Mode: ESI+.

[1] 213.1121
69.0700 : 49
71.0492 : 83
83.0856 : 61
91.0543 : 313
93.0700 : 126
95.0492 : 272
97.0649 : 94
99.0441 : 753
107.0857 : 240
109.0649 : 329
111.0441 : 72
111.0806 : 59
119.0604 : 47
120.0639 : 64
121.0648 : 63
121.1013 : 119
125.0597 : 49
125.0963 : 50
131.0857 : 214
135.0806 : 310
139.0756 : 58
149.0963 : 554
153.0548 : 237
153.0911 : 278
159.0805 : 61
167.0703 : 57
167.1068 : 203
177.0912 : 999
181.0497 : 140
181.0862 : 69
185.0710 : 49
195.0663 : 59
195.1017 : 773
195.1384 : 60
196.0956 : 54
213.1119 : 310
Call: Not annotated. RT = 609 s

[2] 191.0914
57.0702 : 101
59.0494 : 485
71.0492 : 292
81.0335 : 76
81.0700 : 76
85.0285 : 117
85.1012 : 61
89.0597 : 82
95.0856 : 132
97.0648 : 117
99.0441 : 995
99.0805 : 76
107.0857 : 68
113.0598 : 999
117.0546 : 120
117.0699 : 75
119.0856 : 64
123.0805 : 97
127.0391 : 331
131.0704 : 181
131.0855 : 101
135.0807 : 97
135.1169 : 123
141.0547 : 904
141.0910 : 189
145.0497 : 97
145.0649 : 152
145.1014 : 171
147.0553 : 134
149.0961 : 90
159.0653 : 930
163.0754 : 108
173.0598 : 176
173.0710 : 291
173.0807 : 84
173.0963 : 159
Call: Unassigned. RT = 610 s

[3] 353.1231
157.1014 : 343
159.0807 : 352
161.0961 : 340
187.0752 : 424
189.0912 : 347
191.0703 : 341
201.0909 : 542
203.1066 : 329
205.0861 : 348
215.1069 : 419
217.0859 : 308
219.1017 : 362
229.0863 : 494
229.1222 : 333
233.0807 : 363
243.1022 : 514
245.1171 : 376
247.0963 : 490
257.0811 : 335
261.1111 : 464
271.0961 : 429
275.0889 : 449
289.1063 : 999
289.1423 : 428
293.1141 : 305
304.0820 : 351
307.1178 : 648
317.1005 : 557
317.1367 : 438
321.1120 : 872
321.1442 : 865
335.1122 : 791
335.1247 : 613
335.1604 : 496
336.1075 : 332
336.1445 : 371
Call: Likely formula C17H20O8 ([M+H]+, ion C17H21O8+). RT = 620 s

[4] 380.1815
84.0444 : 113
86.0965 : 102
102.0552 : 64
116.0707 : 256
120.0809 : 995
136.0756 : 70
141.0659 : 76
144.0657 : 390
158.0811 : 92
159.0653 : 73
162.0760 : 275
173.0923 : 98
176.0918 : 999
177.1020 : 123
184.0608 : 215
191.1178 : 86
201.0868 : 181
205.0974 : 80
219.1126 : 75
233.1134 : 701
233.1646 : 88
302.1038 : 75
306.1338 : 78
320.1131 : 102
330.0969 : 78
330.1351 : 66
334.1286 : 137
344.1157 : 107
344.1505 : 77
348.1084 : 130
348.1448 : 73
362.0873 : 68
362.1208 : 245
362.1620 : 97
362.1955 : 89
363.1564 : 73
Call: Likely formula C18H25N3O6 ([M+H]+, ion C18H26N3O6+). RT = 618 s

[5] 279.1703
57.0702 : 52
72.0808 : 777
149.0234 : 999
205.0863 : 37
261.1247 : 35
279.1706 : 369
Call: The ion is C15H23N2O3+. RT = 624 s

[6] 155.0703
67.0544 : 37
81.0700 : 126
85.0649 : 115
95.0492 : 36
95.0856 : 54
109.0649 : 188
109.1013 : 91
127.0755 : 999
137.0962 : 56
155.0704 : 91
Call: The ion is C8H11O3+. RT = 608 s

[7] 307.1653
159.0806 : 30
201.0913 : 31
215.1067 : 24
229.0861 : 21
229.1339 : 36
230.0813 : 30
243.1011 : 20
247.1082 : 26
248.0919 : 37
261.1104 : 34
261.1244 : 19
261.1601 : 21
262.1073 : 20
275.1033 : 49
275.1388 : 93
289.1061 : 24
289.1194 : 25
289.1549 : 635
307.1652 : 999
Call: Likely formula C16H22N2O4 ([M+H]+, ion C16H23N2O4+). RT = 622 s

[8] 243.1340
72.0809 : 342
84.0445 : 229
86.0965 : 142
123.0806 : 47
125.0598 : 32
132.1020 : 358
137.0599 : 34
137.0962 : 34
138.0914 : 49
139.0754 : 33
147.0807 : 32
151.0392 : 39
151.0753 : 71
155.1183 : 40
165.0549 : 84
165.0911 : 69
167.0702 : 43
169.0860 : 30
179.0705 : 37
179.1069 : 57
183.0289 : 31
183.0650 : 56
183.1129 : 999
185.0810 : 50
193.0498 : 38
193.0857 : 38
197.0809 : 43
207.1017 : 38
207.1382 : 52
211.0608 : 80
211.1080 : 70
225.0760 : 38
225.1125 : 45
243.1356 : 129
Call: Likely formula C11H18N2O4 ([M+H]+, ion C11H19N2O4+). RT = 609 s

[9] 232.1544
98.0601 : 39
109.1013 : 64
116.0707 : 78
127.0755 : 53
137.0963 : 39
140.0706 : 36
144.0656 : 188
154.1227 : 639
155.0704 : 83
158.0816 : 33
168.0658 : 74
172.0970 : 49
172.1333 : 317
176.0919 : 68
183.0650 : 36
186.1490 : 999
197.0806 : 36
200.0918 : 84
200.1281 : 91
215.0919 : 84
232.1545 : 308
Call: The ion is C11H22NO4+. RT = 619 s

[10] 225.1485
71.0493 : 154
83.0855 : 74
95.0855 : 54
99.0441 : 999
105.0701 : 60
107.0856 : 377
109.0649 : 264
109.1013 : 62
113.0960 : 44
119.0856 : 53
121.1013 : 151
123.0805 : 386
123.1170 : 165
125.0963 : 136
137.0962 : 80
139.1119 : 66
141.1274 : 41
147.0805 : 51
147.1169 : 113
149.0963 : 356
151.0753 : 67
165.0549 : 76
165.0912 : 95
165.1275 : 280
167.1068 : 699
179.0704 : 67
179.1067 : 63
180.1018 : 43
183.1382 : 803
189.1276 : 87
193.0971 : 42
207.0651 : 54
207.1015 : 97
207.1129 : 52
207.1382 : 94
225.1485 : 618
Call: The ion is C13H21O3+. RT = 610 s

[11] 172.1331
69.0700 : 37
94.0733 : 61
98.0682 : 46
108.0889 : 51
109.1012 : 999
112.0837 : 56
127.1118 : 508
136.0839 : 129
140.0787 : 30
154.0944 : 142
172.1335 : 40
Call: The ion is C9H18NO2+. RT = 606 s

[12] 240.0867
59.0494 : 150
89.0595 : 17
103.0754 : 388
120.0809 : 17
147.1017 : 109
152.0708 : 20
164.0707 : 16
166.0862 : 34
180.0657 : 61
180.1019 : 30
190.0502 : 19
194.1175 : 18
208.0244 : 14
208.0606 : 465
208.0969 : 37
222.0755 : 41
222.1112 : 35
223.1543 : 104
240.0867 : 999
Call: The ion is C11H14NO5+. RT = 618 s

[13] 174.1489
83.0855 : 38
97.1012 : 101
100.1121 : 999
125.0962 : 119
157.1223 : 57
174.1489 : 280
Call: Likely formula C9H19NO2 ([M+H]+, ion C9H20NO2+). RT = 616 s

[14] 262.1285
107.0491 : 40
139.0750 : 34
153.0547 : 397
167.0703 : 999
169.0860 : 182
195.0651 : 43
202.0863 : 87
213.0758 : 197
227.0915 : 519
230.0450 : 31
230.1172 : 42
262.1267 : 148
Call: Likely formula C11H16O6 ([M+NH4]+, ion C11H20NO6+). RT = 624 s

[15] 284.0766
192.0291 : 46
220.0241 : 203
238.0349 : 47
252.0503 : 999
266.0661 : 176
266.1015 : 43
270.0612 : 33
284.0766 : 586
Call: The ion is C12H14NO7+. RT = 607 s

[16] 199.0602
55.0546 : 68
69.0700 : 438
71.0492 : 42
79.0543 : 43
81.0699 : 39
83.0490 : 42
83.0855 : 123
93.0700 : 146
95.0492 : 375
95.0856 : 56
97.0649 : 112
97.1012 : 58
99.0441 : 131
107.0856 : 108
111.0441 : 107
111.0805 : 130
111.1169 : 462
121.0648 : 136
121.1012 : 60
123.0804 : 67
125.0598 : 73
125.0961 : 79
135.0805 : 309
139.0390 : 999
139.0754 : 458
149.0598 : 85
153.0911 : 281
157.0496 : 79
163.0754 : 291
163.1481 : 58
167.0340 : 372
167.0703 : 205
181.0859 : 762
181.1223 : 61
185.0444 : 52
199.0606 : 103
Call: The ion is C9H11O5+. RT = 613 s

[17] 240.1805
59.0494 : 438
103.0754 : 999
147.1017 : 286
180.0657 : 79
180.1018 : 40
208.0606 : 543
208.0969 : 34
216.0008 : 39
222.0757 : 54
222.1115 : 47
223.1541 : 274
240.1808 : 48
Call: Best structure, with high confidence: Tetraglyme, COCCOCCOCCOCCOC (C10H22O5, [M+NH4]+). RT = 616 s.
Possible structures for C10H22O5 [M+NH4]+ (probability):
- Tetraglyme, COCCOCCOCCOCCOC 91%
- not listed 9%

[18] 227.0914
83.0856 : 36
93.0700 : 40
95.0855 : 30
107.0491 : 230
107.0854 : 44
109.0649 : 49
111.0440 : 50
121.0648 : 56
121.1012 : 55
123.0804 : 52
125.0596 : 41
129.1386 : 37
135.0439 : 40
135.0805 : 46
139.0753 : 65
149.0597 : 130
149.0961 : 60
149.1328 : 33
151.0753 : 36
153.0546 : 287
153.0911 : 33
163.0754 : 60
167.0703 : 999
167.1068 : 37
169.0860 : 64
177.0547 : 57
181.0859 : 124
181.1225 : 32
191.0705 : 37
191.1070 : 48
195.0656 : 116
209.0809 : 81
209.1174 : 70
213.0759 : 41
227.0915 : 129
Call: The ion is C11H15O5+. May be an in-source fragment of scan 14. RT = 623 s

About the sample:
Listed for the study as a whole: Synechococcus, environmental samples
MS platform: Q Exactive HF
Preparation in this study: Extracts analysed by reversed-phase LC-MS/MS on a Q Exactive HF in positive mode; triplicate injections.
Method: positive mode LC-MS/MS, Q Exactive HF
Title: DOM Interlab-LCMS 2021 - Lab24
